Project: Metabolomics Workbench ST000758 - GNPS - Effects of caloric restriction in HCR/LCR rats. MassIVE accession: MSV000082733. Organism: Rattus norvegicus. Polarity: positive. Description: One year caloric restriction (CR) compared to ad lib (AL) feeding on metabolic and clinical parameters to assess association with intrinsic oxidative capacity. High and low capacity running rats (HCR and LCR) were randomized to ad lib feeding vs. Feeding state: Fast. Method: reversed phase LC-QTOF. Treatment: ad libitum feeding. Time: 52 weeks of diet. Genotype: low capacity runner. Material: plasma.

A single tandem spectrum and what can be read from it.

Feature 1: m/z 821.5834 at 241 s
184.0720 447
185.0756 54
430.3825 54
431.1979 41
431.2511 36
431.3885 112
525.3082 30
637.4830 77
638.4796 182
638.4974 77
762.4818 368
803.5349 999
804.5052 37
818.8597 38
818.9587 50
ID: Not annotated.
